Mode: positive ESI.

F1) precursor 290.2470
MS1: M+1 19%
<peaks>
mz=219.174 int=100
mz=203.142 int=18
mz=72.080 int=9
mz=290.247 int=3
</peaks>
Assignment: Ion formula C19H32NO+; adduct and structure open. Retention 2.4 min. Energy setting: 35.
Assigned peaks: 72.080 C4H10N+; 203.142 C14H19O+ (C5H13N lost); 219.174 C15H23O+ (C4H9N lost); 290.247 precursor

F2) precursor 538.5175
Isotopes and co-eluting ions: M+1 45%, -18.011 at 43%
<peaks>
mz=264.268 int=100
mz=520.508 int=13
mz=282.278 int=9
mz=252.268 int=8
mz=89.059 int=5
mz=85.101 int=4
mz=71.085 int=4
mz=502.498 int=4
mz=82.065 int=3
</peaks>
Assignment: Cer 18:1;O2/16:0, C34H67NO3, [M+H]+; ceramide by its class-specific fragments. Double-bond positions are not determined. Retention 1.7 min. Energy setting: 35.
Assigned peaks: 252.268 C17H34N+; 264.268 C18H34N+; 282.278 C18H36NO+; 520.508 C34H66NO2+ (H2O lost)

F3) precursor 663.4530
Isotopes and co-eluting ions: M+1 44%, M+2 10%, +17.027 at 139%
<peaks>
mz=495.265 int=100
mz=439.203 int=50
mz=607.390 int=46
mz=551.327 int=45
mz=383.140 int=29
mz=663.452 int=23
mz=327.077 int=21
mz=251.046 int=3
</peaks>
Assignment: C42H63O4P, seen as [M+H]+. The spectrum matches Tris(2,4-di-tert-butylphenyl)phosphate, CC(C)(C)c1ccc(OP(=O)(Oc2ccc(C(C)(C)C)cc2C(C)(C)C)Oc2ccc(C(C)(C)C)cc2C(C)(C)C)c(C(C)(C)C)c1 (MSI level 2). Retention 1.6 min. Energy setting: 35.
Assigned peaks: 383.140 C22H24O4P+; 439.203 C26H32O4P+; 495.265 C30H40O4P+ (C12H24 lost); 551.327 C34H48O4P+ (C8H16 lost); 607.390 C38H56O4P+ (C4H8 lost); 663.452 precursor

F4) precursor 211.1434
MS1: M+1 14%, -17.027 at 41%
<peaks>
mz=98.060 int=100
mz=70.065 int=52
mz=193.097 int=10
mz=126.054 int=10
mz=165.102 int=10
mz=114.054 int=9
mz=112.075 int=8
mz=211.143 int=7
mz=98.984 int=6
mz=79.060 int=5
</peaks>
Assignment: Ion formula C11H19N2O2+; adduct and structure open. Retention 2.6 min. Energy setting: 35.
Assigned peaks: 70.065 C4H8N+ (C7H11NO2 lost); 98.060 C5H8NO+ (C6H11NO lost); 112.075 C6H10NO+ (C5H9NO lost); 114.054 C5H8NO2+ (C6H11N lost); 126.054 C6H8NO2+ (C5H11N lost); 165.102 C9H13N2O+ (C2H6O lost); 211.143 precursor

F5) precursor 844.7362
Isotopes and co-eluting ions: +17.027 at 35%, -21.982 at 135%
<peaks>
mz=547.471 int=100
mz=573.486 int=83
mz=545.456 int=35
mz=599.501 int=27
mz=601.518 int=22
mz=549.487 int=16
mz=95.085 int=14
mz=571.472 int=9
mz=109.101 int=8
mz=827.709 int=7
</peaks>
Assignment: Likely formula C53H94O6 ([M+NH4]+, ion C53H98NO6+). Retention 1.7 min. Energy setting: 35.
Assigned peaks: 95.085 C7H11+; 109.101 C8H13+; 545.456 C35H61O4+; 547.471 C35H63O4+; 549.487 C35H65O4+; 573.486 C37H65O4+; 599.501 C39H67O4+; 601.518 C39H69O4+; 827.709 C53H95O6+ (NH3 lost)

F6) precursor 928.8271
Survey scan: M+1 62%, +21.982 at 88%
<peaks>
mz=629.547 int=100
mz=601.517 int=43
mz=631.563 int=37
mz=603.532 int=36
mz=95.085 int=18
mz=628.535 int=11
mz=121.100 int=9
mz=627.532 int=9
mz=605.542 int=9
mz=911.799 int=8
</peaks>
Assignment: Level 3: TG 56:4 | C59H106O6 | [M+NH4]+. Only the total of carbons and double bonds is known. Retention 1.7 min. Energy setting: 35.
Assigned peaks: 95.085 C7H11+; 121.100 C9H13+; 601.517 C39H69O4+; 603.532 C39H71O4+; 627.532 C41H71O4+; 629.547 C41H73O4+; 631.563 C41H75O4+; 911.799 C59H107O6+ (NH3 lost)

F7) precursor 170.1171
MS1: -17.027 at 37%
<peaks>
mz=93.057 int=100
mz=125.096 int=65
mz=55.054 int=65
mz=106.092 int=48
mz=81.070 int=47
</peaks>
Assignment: Ion formula C9H16NO2+; adduct and structure open. Retention 2.4 min. Energy setting: 35.
Possible structures (probability): Diacetone acrylamide, C=CC(=O)NC(C)(C)CC(C)=O as [M+H]+ (0.06); Cc1ccc(C(C)CC=O)o1 as [M+NH4]+ (0.04); other (0.90)
Assigned peaks: 55.054 C4H7+ (C5H9NO2 lost); 81.070 C6H9+ (C3H7NO2 lost); 93.057 C6H7N+•; 125.096 C8H13O+ (CH3NO lost)

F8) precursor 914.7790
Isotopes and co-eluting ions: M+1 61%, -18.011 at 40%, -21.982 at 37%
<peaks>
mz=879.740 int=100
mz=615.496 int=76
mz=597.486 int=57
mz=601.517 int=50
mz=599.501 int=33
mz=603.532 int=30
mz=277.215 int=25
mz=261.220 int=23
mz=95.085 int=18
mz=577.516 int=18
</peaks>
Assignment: Likely formula C57H100O7 ([M+NH4]+, ion C57H104NO7+). Retention 1.6 min. Energy setting: 35.
Assigned peaks: 95.085 C7H11+; 261.220 C18H29O+; 277.215 C18H29O2+; 577.516 C37H69O4+; 597.486 C39H65O4+; 599.501 C39H67O4+; 601.517 C39H69O4+; 603.532 C39H71O4+; 615.496 C39H67O5+; 879.740 C57H99O6+ (H2O + NH3 lost)

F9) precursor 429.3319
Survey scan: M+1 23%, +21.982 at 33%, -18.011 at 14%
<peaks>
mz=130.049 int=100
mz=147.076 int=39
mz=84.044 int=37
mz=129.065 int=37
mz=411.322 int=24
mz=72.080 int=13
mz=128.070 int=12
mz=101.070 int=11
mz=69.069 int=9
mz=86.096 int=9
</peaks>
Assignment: Likely formula C23H44N2O5 ([M+H]+, ion C23H45N2O5+). Retention 2.6 min. Energy setting: 35.
Assigned peaks: 69.069 C5H9+; 72.080 C4H10N+; 84.044 C4H6NO+; 86.096 C5H12N+; 101.070 C4H9N2O+; 128.070 C6H10NO2+; 129.065 C5H9N2O2+; 130.049 C5H8NO3+; 147.076 C5H11N2O3+; 411.322 C23H43N2O4+ (H2O lost)

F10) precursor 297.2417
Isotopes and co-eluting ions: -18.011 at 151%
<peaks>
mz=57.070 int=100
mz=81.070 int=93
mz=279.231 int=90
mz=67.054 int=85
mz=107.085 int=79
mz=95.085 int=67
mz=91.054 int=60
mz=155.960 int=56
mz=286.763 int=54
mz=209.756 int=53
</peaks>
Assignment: Ion formula C18H33O3+; adduct and structure open. Retention 1.7 min. Energy setting: 35.
Assigned peaks: 57.070 C4H9+; 67.054 C5H7+; 81.070 C6H9+; 91.054 C7H7+; 95.085 C7H11+; 107.085 C8H11+ (C10H22O3 lost); 279.231 C18H31O2+ (H2O lost)

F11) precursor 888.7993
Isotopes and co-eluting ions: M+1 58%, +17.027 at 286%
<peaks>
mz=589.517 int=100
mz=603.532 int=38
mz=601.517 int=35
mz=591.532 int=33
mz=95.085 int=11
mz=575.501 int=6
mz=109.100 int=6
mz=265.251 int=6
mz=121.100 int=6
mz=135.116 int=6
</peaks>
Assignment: triacylglycerol; TG 53:3; C56H102O6; [M+NH4]+. Retention 1.8 min. Energy setting: 35.
Assigned peaks: 95.085 C7H11+; 109.100 C8H13+; 121.100 C9H13+; 135.116 C10H15+; 265.251 C18H33O+; 575.501 C37H67O4+; 589.517 C38H69O4+; 591.532 C38H71O4+; 601.517 C39H69O4+; 603.532 C39H71O4+

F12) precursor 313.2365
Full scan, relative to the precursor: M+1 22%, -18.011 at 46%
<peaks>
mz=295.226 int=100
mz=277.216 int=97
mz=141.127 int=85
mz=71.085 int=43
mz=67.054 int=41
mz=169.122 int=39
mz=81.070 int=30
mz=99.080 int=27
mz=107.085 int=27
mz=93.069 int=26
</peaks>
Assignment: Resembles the [M+H-H2O]+ spectrum of FA 18:2;O3 (m/z 311.2217); the precursor differs by +H2. That gives C18H33O4+. The formula is firmer than the structure. Retention 1.9 min. Energy setting: 35.
Assigned peaks: 67.054 C5H7+; 71.085 C5H11+; 81.070 C6H9+; 93.069 C7H9+; 99.080 C6H11O+; 107.085 C8H11+; 277.216 C18H29O2+ (2 H2O lost); 295.226 C18H31O3+ (H2O lost)

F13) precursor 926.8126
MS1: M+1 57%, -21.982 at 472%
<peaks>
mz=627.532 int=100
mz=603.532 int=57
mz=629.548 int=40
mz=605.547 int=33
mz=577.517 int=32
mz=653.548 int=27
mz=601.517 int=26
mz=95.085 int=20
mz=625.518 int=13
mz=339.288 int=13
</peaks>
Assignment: Ion formula probably C59H108NO6+. Retention 1.8 min. Energy setting: 35.
Assigned peaks: 95.085 C7H11+; 339.288 C21H39O3+; 577.517 C37H69O4+; 601.517 C39H69O4+; 603.532 C39H71O4+; 605.547 C39H73O4+; 625.518 C41H69O4+; 627.532 C41H71O4+; 629.548 C41H73O4+; 653.548 C43H73O4+

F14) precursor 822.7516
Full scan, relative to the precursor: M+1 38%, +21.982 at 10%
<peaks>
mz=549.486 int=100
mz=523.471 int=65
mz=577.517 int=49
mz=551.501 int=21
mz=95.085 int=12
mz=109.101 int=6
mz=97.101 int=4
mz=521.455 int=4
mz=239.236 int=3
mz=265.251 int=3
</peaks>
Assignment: triacylglycerol; TG 48:1; C51H96O6; [M+NH4]+. Retention 1.8 min. Energy setting: 35.
Assigned peaks: 95.085 C7H11+; 97.101 C7H13+; 109.101 C8H13+; 521.455 C33H61O4+; 523.471 C33H63O4+; 549.486 C35H65O4+; 551.501 C35H67O4+; 577.517 C37H69O4+

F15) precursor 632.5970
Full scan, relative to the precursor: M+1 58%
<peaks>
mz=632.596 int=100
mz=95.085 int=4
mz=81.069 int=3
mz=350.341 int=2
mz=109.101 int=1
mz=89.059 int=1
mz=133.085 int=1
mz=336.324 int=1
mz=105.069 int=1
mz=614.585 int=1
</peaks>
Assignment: Ion formula C41H78NO3+; adduct and structure open. Retention 2.0 min. Energy setting: 35.
Assigned peaks: 81.069 C6H9+; 95.085 C7H11+; 105.069 C8H9+; 109.101 C8H13+; 336.324 C22H42NO+; 350.341 C23H44NO+; 614.585 C41H76NO2+ (H2O lost); 632.596 precursor

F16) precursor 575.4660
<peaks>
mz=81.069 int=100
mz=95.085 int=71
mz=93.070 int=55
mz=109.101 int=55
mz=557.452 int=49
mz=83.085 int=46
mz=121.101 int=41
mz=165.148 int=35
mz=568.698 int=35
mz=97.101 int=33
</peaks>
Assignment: Ion formula C36H63O5+; adduct and structure open. Retention 1.8 min. Energy setting: 35.
Assigned peaks: 81.069 C6H9+; 83.085 C6H11+; 93.070 C7H9+; 95.085 C7H11+; 97.101 C7H13+; 109.101 C8H13+; 121.101 C9H13+; 557.452 C36H61O4+ (H2O lost)

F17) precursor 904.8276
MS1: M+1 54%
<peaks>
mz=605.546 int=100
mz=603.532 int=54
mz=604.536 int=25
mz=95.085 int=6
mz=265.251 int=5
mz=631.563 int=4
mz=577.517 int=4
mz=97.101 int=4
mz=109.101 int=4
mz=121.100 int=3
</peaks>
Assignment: triacylglycerol; TG 54:2; C57H106O6; [M+NH4]+. Retention 2.2 min. Energy setting: 35.
Assigned peaks: 95.085 C7H11+; 265.251 C18H33O+; 577.517 C37H69O4+; 603.532 C39H71O4+; 605.546 C39H73O4+; 631.563 C41H75O4+

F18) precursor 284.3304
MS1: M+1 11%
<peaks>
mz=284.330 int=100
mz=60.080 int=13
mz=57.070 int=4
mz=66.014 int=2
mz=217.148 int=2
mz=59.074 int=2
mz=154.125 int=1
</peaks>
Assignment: Ion formula C19H42N+; adduct and structure open. Class: Organonitrogen compounds. Retention 2.2 min. Energy setting: 35.
Assigned peaks: 57.070 C4H9+; 60.080 C3H10N+; 284.330 precursor

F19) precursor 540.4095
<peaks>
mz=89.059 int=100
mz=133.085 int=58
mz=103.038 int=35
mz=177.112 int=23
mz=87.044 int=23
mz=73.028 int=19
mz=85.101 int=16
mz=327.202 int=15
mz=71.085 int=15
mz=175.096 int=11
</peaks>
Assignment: Likely formula C27H54O9 ([M+NH4]+, ion C27H58NO9+). Retention 2.1 min. Energy setting: 35.
Possible structures for C27H54O9 [M+NH4]+ (probability): CCCCCCCCCCCCCOCCOCCOCCOCCOCCOCCOCC(=O)O (0.27); CCCCCCCCCCCCCOC(=O)COCCOCCOCCOCCOCCOCCO (in silico) (0.03); other (0.70)
Assigned peaks: 71.085 C5H11+; 73.028 C3H5O2+; 85.101 C6H13+; 87.044 C4H7O2+; 89.059 C4H9O2+; 103.038 C4H7O3+; 133.085 C6H13O3+; 175.096 C8H15O4+; 177.112 C8H17O4+

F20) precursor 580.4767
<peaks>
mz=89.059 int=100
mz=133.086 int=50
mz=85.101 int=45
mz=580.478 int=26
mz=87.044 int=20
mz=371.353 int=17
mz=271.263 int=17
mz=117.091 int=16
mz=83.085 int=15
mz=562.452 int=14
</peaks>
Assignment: Ion formula C31H66NO8+; adduct and structure open. Retention 1.6 min. Energy setting: 35.
Assigned peaks: 83.085 C6H11+; 85.101 C6H13+; 87.044 C4H7O2+; 117.091 C6H13O2+; 271.263 C17H35O2+; 580.478 precursor

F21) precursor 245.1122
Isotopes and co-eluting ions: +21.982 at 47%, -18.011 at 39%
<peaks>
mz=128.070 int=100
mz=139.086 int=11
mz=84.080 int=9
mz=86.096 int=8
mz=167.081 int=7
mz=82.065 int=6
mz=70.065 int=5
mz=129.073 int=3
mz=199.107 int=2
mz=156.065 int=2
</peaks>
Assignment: Likely formula C10H16N2O5 ([M+H]+, ion C10H17N2O5+). Class: Carboxylic acids and derivatives. Retention 2.6 min. Energy setting: 35.
Assigned peaks: 70.065 C4H8N+ (C6H9NO5 lost); 82.065 C5H8N+ (C5H9NO5 lost); 84.080 C5H10N+ (C5H7NO5 lost); 86.096 C5H12N+ (C5H5NO5 lost); 128.070 C6H10NO2+ (C4H7NO3 lost); 139.086 C7H11N2O+ (C3H6O4 lost); 167.081 C8H11N2O2+ (C2H6O3 lost)

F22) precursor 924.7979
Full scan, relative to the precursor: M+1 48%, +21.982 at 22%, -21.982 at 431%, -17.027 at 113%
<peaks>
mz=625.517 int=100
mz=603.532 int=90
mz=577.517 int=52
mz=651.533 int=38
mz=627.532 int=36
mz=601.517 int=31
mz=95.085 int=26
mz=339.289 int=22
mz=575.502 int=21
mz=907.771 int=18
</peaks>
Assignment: Lipid: TG 56:6 (C59H102O6, [M+NH4]+). Only the total of carbons and double bonds is known. Retention 1.7 min. Energy setting: 35.
Assigned peaks: 95.085 C7H11+; 339.289 C21H39O3+; 575.502 C37H67O4+; 577.517 C37H69O4+; 601.517 C39H69O4+; 603.532 C39H71O4+; 625.517 C41H69O4+; 627.532 C41H71O4+; 651.533 C43H71O4+; 907.771 C59H103O6+ (NH3 lost)

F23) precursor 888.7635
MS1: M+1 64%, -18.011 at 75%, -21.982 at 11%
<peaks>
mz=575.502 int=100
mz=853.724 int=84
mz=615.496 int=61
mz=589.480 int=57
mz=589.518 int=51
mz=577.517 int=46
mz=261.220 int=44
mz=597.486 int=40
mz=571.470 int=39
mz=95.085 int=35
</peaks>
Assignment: Likely formula C55H98O7 ([M+NH4]+, ion C55H102NO7+). Class: Glycerolipids. Retention 1.7 min. Energy setting: 35.
Assigned peaks: 95.085 C7H11+; 261.220 C18H29O+; 571.470 C37H63O4+; 575.502 C37H67O4+; 577.517 C37H69O4+; 589.480 C37H65O5+; 589.518 C38H69O4+; 615.496 C39H67O5+; 853.724 C55H97O6+ (H2O + NH3 lost)

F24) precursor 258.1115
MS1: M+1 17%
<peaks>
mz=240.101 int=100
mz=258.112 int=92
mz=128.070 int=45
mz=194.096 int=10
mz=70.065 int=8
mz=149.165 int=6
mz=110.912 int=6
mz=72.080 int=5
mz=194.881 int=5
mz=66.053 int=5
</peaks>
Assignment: Likely formula C15H15NO3 ([M+H]+, ion C15H16NO3+). Retention 2.4 min. Energy setting: 35.
Possible structures for C15H15NO3 [M+H]+ (probability): 2-[4-[hydroxy(pyridin-2-yl)methyl]phenyl]propanoic acid, CC(C(=O)O)c1ccc(C(O)c2ccccn2)cc1 (0.13); 3-Hydroxymethylmefenamic acid, Cc1c(CO)cccc1Nc1ccccc1C(=O)O (0.07); other (0.80)
Assigned peaks: 70.065 C4H8N+ (C11H8O3 lost); 72.080 C4H10N+ (C11H6O3 lost); 128.070 C6H10NO2+ (C9H6O lost); 194.096 C14H12N+ (CH2O2 + H2O lost); 240.101 C15H14NO2+ (H2O lost); 258.112 precursor

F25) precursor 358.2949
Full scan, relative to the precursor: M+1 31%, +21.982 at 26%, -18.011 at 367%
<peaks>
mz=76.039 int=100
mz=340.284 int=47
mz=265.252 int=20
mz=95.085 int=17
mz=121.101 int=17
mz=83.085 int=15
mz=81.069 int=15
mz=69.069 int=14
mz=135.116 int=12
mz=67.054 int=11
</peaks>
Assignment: Ion formula C20H40NO4+; adduct and structure open. Class: Carboxylic acids and derivatives. Retention 2.1 min. Energy setting: 35.
Assigned peaks: 67.054 C5H7+; 69.069 C5H9+; 76.039 C2H6NO2+; 81.069 C6H9+; 83.085 C6H11+; 95.085 C7H11+; 121.101 C9H13+; 135.116 C10H15+; 265.252 C18H33O+ (C2H7NO3 lost); 340.284 C20H38NO3+ (H2O lost)

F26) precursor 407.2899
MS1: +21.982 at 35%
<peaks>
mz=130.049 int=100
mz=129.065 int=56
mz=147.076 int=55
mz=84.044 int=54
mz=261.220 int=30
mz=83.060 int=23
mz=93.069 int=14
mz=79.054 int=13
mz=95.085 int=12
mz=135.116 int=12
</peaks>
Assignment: C23H38N2O4, [M+H]+: FA 18:3 amide of glutamine or an isomer (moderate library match). Retention 2.6 min. Energy setting: 35.
Assigned peaks: 79.054 C6H7+; 83.060 C4H7N2+; 84.044 C4H6NO+; 93.069 C7H9+; 95.085 C7H11+; 129.065 C5H9N2O2+; 130.049 C5H8NO3+; 135.116 C10H15+; 147.076 C5H11N2O3+; 261.220 C18H29O+ (C5H10N2O3 lost)

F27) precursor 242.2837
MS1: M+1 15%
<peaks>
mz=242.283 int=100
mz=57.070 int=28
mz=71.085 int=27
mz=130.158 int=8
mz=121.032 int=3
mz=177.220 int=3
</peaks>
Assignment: Ion formula C16H36N+; adduct and structure open. Retention 2.2 min. Energy setting: 35.
Assigned peaks: 57.070 C4H9+ (C12H27N lost); 71.085 C5H11+ (C11H25N lost); 130.158 C8H20N+ (C8H16 lost); 242.283 precursor

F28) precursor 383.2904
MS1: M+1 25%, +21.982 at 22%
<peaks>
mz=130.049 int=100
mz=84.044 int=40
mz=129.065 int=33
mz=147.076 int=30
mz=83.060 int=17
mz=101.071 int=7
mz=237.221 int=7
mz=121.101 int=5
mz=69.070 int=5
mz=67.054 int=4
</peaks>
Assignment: Lipid FA 16:1 amide of glutamine (C21H38N2O4, [M+H]+), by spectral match. Double-bond position and branching are not determined. Retention 2.4 min. Energy setting: 35.
Assigned peaks: 67.054 C5H7+; 69.070 C5H9+; 83.060 C4H7N2+; 84.044 C4H6NO+; 101.071 C4H9N2O+; 121.101 C9H13+; 129.065 C5H9N2O2+; 130.049 C5H8NO3+; 147.076 C5H11N2O3+

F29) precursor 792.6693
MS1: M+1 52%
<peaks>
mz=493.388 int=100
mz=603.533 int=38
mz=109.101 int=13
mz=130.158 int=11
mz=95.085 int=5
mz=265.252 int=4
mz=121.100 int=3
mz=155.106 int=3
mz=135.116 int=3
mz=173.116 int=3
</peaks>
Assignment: Ion formula C48H90NO7+; adduct and structure open. Retention 1.6 min. Energy setting: 35.
Assigned peaks: 95.085 C7H11+; 109.101 C8H13+; 493.388 C30H53O5+; 603.533 C39H71O4+ (C9H19NO3 lost)

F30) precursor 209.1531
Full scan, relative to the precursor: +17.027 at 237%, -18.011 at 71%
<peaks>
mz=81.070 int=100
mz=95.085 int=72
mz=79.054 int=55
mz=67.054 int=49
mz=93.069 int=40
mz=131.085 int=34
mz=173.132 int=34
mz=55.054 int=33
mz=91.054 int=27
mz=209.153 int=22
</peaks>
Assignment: Ion formula C13H21O2+; adduct and structure open. Retention 1.7 min. Energy setting: 35.
Assigned peaks: 55.054 C4H7+ (C9H14O2 lost); 67.054 C5H7+ (C8H14O2 lost); 79.054 C6H7+ (C7H14O2 lost); 81.070 C6H9+ (C7H12O2 lost); 91.054 C7H7+ (C6H14O2 lost); 93.069 C7H9+ (C6H12O2 lost); 95.085 C7H11+ (C6H10O2 lost); 131.085 C10H11+ (C3H10O2 lost); 173.132 C13H17+ (2 H2O lost); 209.153 precursor

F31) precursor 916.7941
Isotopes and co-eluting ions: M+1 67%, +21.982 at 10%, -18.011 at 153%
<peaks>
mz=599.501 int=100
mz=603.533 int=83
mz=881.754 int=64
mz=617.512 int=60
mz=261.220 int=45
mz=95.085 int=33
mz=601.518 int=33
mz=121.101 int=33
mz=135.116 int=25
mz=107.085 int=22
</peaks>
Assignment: [M+NH4]+ of C57H102O7. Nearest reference: TG 54:4;O; the fit is partial. Only the total of carbons and double bonds is known. Retention 1.7 min. Energy setting: 35.
Assigned peaks: 121.101 C9H13+; 135.116 C10H15+; 261.220 C18H29O+; 599.501 C39H67O4+; 601.518 C39H69O4+; 603.533 C39H71O4+; 617.512 C39H69O5+; 881.754 C57H101O6+ (H2O + NH3 lost)

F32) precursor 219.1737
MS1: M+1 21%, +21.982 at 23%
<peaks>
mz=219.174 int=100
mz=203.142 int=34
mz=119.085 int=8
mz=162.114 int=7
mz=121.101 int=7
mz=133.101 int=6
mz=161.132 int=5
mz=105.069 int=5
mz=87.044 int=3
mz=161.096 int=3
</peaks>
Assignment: Ion formula C15H23O+; adduct and structure open. Class: Benzene and substituted derivatives. May be an in-source fragment. Retention 2.6 min. Energy setting: 35.
Assigned peaks: 105.069 C8H9+ (C7H14O lost); 119.085 C9H11+ (C6H12O lost); 121.101 C9H13+ (C6H10O lost); 133.101 C10H13+ (C5H10O lost); 161.096 C11H13O+ (C4H10 lost); 161.132 C12H17+ (C3H6O lost); 203.142 C14H19O+ (CH4 lost); 219.174 precursor

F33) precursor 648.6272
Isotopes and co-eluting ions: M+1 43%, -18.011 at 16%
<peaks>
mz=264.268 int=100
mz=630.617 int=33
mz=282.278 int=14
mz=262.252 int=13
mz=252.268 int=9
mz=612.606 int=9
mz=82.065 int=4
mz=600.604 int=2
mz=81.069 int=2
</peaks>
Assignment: ceramide; Cer 18:1;O2/24:1; C42H81NO3; [M+H]+. Retention 1.7 min. Energy setting: 35.
Assigned peaks: 252.268 C17H34N+; 262.252 C18H32N+; 264.268 C18H34N+; 282.278 C18H36NO+; 612.606 C42H78NO+ (2 H2O lost); 630.617 C42H80NO2+ (H2O lost)

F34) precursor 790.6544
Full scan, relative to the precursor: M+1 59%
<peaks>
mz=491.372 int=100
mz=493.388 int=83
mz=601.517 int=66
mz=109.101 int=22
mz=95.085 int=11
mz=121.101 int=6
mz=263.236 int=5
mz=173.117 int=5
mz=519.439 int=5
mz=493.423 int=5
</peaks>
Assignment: Ion formula C48H88NO7+; adduct and structure open. This ion alone may not settle the call. Retention 1.6 min. Energy setting: 35.
Assigned peaks: 95.085 C7H11+; 109.101 C8H13+; 121.101 C9H13+; 173.117 C9H17O3+; 263.236 C18H31O+; 491.372 C30H51O5+; 493.388 C30H53O5+; 493.423 C31H57O4+; 519.439 C33H59O4+; 601.517 C39H69O4+ (C9H19NO3 lost)

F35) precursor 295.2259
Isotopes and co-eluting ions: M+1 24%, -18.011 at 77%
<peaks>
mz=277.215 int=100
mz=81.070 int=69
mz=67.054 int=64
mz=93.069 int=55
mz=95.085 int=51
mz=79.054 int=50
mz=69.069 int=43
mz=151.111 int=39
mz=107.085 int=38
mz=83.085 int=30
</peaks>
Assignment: Ion formula C18H31O3+; adduct and structure open. Retention 1.8 min. Energy setting: 35.
Assigned peaks: 67.054 C5H7+; 69.069 C5H9+; 79.054 C6H7+; 81.070 C6H9+; 83.085 C6H11+; 93.069 C7H9+; 95.085 C7H11+; 107.085 C8H11+ (C10H20O3 lost); 151.111 C10H15O+ (C8H16O2 lost); 277.215 C18H29O2+ (H2O lost)

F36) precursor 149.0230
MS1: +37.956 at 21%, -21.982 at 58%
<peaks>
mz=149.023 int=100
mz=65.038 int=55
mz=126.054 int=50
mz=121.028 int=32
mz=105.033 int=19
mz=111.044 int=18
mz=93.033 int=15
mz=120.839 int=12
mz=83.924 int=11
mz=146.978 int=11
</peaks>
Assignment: Ion formula C8H5O3+; adduct and structure open. Retention 0.7 min. Energy setting: 35.
Assigned peaks: 65.038 C5H5+ (C3O3 lost); 93.033 C6H5O+ (C2O2 lost); 105.033 C7H5O+ (CO2 lost); 121.028 C7H5O2+ (CO lost); 149.023 precursor

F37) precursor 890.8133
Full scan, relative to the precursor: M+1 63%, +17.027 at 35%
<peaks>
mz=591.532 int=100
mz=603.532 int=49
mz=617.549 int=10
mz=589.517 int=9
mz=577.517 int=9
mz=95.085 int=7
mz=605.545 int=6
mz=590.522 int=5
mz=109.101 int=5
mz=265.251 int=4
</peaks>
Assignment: triacylglycerol; TG 53:2; C56H104O6; [M+NH4]+. Retention 2.0 min. Energy setting: 35.
Assigned peaks: 95.085 C7H11+; 109.101 C8H13+; 265.251 C18H33O+; 577.517 C37H69O4+; 589.517 C38H69O4+; 591.532 C38H71O4+; 603.532 C39H71O4+; 617.549 C40H73O4+

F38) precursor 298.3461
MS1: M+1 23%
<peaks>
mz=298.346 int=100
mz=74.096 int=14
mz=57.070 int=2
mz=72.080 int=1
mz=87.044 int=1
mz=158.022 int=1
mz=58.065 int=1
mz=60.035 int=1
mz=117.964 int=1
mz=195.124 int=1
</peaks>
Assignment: Ion formula C20H44N+; adduct and structure open. Retention 2.3 min. Energy setting: 35.
Assigned peaks: 57.070 C4H9+; 58.065 C3H8N+; 72.080 C4H10N+; 74.096 C4H12N+; 298.346 precursor

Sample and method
Sample origin: Homo sapiens
Mass spectrometer: Obitrap ID-X Tribrid
Study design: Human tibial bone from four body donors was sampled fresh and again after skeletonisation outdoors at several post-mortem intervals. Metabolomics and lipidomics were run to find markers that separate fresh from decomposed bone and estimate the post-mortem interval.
Decomposition stage: Fresh
Time: 2-10 days (fresh, pre-placement)
Material: tibial bone
Method: HILIC, positive ESI, metabolomics
Clinical group: deceased body donor
Data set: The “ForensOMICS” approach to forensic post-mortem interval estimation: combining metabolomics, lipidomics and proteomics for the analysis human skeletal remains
